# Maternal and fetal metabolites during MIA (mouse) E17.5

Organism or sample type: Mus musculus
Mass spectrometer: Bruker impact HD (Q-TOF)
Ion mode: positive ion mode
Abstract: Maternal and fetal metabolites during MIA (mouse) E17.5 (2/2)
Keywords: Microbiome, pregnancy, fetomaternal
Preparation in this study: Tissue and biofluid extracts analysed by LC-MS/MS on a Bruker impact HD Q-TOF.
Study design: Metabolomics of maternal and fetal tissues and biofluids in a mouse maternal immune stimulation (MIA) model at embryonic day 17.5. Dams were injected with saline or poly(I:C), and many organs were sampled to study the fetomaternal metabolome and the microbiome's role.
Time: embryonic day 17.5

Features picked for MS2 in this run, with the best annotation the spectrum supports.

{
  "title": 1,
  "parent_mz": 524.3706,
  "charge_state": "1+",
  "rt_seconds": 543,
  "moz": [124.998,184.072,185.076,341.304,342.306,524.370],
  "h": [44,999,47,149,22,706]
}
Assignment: The ion is C26H55NO7P+. Class: Glycerophospholipids. Estimated probability 1.00.
Annotated peaks: 524.370: precursor; 341.304: C21H41O3+ (loss of C5H14NO4P); 184.072: C5H15NO4P+

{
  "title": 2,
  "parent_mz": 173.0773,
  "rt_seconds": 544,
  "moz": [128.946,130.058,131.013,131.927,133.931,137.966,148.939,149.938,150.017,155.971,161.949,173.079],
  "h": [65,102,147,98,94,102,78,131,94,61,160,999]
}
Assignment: Unassigned.

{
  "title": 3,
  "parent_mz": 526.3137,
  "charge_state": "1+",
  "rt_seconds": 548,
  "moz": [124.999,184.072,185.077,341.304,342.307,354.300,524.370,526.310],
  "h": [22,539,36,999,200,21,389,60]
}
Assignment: [M+H]+ of LPS 18:0, C24H48NO9P. Estimated probability 0.92.
Annotated peaks: 526.310: precursor; 341.304: C21H41O3+ (loss of C3H8NO6P); 184.072: C5H15NO4P+

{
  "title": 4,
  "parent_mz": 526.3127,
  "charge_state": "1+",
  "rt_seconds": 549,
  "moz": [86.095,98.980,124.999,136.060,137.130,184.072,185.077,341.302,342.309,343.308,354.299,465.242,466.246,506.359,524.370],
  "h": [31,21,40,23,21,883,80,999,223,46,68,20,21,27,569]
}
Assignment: [M+H]+ of LPS 18:0, C24H48NO9P. Estimated probability 0.91.
Annotated peaks: 354.299: C21H40NO3+ (loss of C3H9O6P); 341.302: C21H41O3+ (loss of C3H8NO6P); 184.072: C5H15NO4P+; 124.999: C2H6O4P+

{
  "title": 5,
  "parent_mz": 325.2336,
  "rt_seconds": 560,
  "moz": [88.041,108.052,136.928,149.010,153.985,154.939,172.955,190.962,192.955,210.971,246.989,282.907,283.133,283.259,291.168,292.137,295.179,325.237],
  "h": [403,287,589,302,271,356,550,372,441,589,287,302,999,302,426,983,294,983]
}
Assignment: Unknown.

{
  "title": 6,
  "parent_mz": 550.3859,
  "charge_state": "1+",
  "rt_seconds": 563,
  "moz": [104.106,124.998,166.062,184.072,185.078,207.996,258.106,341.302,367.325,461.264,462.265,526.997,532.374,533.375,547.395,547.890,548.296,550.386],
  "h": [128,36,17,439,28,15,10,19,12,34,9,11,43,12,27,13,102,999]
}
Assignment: Fragments are those of a lysophosphatidylcholine. Mass fits LPC 20:1, C28H56NO7P, as [M+H]+.
Annotated peaks: 550.386: precursor; 532.374: C28H55NO6P+ (loss of H2O); 341.302: C21H41O3+; 184.072: C5H15NO4P+; 124.998: C2H6O4P+; 104.106: C5H14NO+

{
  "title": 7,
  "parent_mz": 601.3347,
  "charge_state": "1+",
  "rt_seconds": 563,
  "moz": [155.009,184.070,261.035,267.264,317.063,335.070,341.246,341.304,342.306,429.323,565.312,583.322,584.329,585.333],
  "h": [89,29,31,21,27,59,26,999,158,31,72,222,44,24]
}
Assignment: [M+H]+ of LPI 18:0, C27H53O12P. Estimated probability 0.94.
Annotated peaks: 583.322: C27H52O11P+ (loss of H2O); 565.312: C27H50O10P+ (loss of 2 H2O); 341.304: C21H41O3+; 335.070: C9H20O11P+; 155.009: C3H8O5P+

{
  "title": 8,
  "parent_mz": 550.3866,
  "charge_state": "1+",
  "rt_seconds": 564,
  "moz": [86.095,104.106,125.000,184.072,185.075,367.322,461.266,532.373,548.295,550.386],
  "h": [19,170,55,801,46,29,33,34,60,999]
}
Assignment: Fragments are those of a lysophosphatidylcholine. Mass fits LPC 20:1, C28H56NO7P, as [M+H]+.
Annotated peaks: 550.386: precursor; 532.373: C28H55NO6P+ (loss of H2O); 184.072: C5H15NO4P+; 125.000: C2H6O4P+; 104.106: C5H14NO+

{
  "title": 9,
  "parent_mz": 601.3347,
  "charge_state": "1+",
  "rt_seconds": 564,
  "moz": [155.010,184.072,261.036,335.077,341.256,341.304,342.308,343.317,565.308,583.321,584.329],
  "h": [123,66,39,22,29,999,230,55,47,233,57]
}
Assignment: [M+H]+ of LPI 18:0, C27H53O12P. Estimated probability 0.93.
Annotated peaks: 583.321: C27H52O11P+ (loss of H2O); 565.308: C27H50O10P+ (loss of 2 H2O); 343.317: C21H43O3+; 341.304: C21H41O3+

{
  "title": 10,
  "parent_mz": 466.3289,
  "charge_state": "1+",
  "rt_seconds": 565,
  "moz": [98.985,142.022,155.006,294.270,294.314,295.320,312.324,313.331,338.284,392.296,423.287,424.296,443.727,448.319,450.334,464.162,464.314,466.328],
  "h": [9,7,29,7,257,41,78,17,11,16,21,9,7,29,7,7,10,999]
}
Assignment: Likely formula C23H48NO6P ([M+H]+, ion C23H49NO6P+). Class: Glycerophospholipids. Estimated probability 0.96.
Possible structures for C23H48NO6P [M+H]+ (probability): CCCCCCCCC=CCCCCCCCCNCCOP(=O)(O)OCC(O)CO (in silico): 9%; none of these: 91%
Annotated peaks: 466.328: precursor; 423.287: C21H44O6P+ (loss of C2H5N); 312.324: C20H42NO+ (loss of C3H7O5P); 294.314: C20H40N+ (loss of C3H9O6P)

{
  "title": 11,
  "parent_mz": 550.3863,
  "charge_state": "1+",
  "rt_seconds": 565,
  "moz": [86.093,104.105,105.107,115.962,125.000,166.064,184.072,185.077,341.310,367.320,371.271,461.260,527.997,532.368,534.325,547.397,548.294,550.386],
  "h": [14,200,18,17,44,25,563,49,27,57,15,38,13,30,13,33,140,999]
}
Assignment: Level 3: LPC 20:1 | C28H56NO7P | [M+H]+. The chain is known only by its carbons and double bonds.
Annotated peaks: 550.386: precursor; 367.320: C23H43O3+ (loss of C5H14NO4P); 184.072: C5H15NO4P+; 166.064: C12H8N+; 125.000: C2H6O4P+; 104.105: C5H14NO+

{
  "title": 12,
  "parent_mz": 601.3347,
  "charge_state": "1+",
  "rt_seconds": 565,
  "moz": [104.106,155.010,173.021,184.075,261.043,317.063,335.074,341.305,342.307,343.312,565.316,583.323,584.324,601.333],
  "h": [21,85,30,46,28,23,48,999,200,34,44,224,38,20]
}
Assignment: [M+H]+ of LPI 18:0, C27H53O12P. Estimated probability 0.94.
Annotated peaks: 601.333: precursor; 583.323: C27H52O11P+ (loss of H2O); 341.305: C21H41O3+; 155.010: C3H8O5P+

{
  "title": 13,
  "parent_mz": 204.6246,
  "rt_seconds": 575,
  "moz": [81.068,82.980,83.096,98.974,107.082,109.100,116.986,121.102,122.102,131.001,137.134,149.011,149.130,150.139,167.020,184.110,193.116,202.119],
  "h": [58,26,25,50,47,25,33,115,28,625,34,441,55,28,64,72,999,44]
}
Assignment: No confident match or formula.

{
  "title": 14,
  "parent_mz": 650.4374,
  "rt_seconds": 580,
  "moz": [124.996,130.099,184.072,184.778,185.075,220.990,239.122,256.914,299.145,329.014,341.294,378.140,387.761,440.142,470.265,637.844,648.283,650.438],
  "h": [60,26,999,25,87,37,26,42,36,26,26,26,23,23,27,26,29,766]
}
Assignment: Unassigned.

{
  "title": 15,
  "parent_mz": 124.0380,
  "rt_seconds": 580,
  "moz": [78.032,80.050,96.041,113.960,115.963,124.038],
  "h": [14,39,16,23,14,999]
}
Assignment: No annotation.

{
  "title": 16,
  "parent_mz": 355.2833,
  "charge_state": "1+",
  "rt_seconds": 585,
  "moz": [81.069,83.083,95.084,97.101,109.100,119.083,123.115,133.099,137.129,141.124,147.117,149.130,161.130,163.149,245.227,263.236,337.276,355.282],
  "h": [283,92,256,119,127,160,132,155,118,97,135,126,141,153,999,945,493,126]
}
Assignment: C21H38O4, seen as [M+H]+: MG 18:2. (monoacylglycerol).
Annotated peaks: 355.282: precursor; 263.236: C18H31O+ (loss of C3H8O3); 123.115: C9H15+; 109.100: C8H13+; 97.101: C7H13+; 95.084: C7H11+; 81.069: C6H9+

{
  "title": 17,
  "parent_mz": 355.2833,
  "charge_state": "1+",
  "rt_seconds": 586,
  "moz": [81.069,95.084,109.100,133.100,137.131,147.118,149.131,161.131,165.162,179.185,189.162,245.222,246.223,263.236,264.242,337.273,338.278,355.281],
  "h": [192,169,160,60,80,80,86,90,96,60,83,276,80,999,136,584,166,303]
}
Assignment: [M+H]+ of C21H38O4. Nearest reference: MG 18:2; the fit is partial. Compound class: monoacylglycerol.
Annotated peaks: 355.281: precursor; 337.273: C21H37O3+ (loss of H2O); 263.236: C18H31O+ (loss of C3H8O3); 189.162: C14H21+ (loss of C7H18O4); 165.162: C12H21+ (loss of C9H18O4); 161.131: C12H17+ (loss of C9H22O4); 149.131: C11H17+; 137.131: C10H17+; 133.100: C10H13+; 109.100: C8H13+; 81.069: C6H9+

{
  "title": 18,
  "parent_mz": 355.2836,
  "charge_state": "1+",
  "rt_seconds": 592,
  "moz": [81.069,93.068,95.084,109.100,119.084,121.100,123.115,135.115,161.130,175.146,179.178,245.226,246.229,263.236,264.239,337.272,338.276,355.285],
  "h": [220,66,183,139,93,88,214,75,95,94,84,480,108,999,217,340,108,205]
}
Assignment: [M+H]+ of MG 18:2, C21H38O4; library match, given at the level the spectrum supports. Double-bond position and branching are not determined.
Annotated peaks: 355.285: precursor; 337.272: C21H37O3+ (loss of H2O); 263.236: C18H31O+ (loss of C3H8O3); 245.226: C18H29+ (loss of C3H10O4); 179.178: C13H23+ (loss of C8H16O4); 175.146: C13H19+ (loss of C8H20O4); 123.115: C9H15+; 121.100: C9H13+; 119.084: C9H11+; 109.100: C8H13+; 95.084: C7H11+; 81.069: C6H9+

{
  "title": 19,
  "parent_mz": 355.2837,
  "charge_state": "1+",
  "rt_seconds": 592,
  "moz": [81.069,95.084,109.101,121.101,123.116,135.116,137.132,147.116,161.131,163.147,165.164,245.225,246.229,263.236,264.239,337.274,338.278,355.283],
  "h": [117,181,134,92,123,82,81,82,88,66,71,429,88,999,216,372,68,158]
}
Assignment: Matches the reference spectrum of MG 18:2: C21H38O4, ion [M+H]+. Compound class: monoacylglycerol.
Annotated peaks: 355.283: precursor; 263.236: C18H31O+ (loss of C3H8O3); 245.225: C18H29+ (loss of C3H10O4); 163.147: C12H19+ (loss of C9H20O4); 161.131: C12H17+ (loss of C9H22O4); 147.116: C11H15+; 137.132: C10H17+; 135.116: C10H15+; 123.116: C9H15+; 121.101: C9H13+; 109.101: C8H13+; 95.084: C7H11+; 81.069: C6H9+

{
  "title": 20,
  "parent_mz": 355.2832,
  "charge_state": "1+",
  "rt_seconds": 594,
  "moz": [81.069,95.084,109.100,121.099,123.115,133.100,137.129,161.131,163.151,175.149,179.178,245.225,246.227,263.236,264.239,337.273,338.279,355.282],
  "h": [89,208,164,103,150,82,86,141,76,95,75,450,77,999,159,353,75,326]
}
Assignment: MG 18:2, C21H38O4, [M+H]+ (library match). Double-bond position and branching are not determined. Class: monoacylglycerol.
Annotated peaks: 355.282: precursor; 337.273: C21H37O3+ (loss of H2O); 263.236: C18H31O+ (loss of C3H8O3); 245.225: C18H29+ (loss of C3H10O4); 179.178: C13H23+ (loss of C8H16O4); 161.131: C12H17+ (loss of C9H22O4); 133.100: C10H13+; 109.100: C8H13+; 95.084: C7H11+; 81.069: C6H9+

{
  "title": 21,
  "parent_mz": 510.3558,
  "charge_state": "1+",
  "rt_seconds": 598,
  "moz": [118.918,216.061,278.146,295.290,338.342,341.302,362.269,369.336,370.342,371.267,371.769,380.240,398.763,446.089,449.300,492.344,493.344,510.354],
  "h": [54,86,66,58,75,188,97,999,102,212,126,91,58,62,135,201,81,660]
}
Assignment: [M+H]+ of LPE 20:0, C25H52NO7P (rule-based lipid annotation). Branching and the place of the chain on the backbone are not determined.
Annotated peaks: 510.354: precursor; 492.344: C25H51NO6P+ (loss of H2O); 449.300: C23H46O6P+ (loss of C2H7NO); 369.336: C23H45O3+ (loss of C2H8NO4P); 341.302: C21H41O3+ (loss of C4H12NO4P); 216.061: C5H15NO6P+

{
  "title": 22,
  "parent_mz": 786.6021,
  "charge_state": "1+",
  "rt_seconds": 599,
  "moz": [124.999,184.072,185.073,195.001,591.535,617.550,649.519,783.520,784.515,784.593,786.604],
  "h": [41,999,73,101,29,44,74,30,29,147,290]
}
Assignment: phosphatidylcholine; PC 36:2; C44H84NO8P; [M+H]+.
Annotated peaks: 786.604: precursor; 649.519: C43H69O4+ (loss of CH16NO4P); 184.072: C5H15NO4P+; 124.999: C2H6O4P+

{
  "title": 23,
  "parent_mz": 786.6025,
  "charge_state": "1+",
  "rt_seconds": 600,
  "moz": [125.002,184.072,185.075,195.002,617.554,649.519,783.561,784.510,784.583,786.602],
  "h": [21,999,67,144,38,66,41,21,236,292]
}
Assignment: Lipid: PC 36:2 (C44H84NO8P, [M+H]+).
Annotated peaks: 786.602: precursor; 649.519: C43H69O4+ (loss of CH16NO4P); 184.072: C5H15NO4P+

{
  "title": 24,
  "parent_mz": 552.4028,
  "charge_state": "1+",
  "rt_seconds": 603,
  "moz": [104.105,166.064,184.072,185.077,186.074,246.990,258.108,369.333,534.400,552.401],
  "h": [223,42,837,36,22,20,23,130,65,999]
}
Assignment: Level 3: LPC 20:0 | C28H58NO7P | [M+H]+. The spectrum gives chain length, not branching or attachment site.
Annotated peaks: 552.401: precursor; 369.333: C23H45O3+ (loss of C5H14NO4P); 184.072: C5H15NO4P+; 166.064: C12H8N+

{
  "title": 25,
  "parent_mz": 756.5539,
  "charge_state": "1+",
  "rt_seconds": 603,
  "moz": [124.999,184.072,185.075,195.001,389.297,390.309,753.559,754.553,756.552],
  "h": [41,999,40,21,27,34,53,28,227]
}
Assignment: [M+H]+ of PC 34:3, C42H78NO8P (rule-based lipid annotation).
Annotated peaks: 756.552: precursor; 184.072: C5H15NO4P+; 124.999: C2H6O4P+

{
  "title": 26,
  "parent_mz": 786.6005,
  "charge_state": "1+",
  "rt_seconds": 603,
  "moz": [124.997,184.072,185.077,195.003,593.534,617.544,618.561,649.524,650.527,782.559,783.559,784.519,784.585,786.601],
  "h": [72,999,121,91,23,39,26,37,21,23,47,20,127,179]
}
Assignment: PC 36:2, C44H84NO8P, [M+H]+; phosphatidylcholine by its class-specific fragments. Only the total of carbons and double bonds is known.
Annotated peaks: 786.601: precursor; 195.003: C5H8O6P+; 184.072: C5H15NO4P+

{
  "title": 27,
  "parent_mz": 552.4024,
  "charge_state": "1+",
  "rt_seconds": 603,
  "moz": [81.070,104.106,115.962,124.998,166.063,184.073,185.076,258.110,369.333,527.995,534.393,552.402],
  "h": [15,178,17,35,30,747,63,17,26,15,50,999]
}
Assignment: lysophosphatidylcholine; LPC 20:0; C28H58NO7P; [M+H]+.
Annotated peaks: 552.402: precursor; 184.073: C5H15NO4P+; 166.063: C5H13NO3P+; 124.998: C2H6O4P+; 104.106: C5H14NO+

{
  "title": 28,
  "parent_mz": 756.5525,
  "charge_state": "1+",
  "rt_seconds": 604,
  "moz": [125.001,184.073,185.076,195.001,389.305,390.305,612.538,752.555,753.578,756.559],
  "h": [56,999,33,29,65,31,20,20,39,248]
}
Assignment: PC 34:3, C42H78NO8P, [M+H]+; phosphatidylcholine by its class-specific fragments.
Annotated peaks: 184.073: C5H15NO4P+

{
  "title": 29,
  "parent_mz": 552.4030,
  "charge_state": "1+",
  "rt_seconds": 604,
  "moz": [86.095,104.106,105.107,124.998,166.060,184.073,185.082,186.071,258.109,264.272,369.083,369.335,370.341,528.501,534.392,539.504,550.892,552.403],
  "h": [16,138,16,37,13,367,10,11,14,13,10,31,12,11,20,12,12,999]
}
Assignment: [M+H]+ of LPC 20:0, C28H58NO7P (rule-based lipid annotation).
Annotated peaks: 552.403: precursor; 369.335: C23H45O3+ (loss of C5H14NO4P); 184.073: C5H15NO4P+; 124.998: C2H6O4P+; 104.106: C5H14NO+; 86.095: C5H12N+
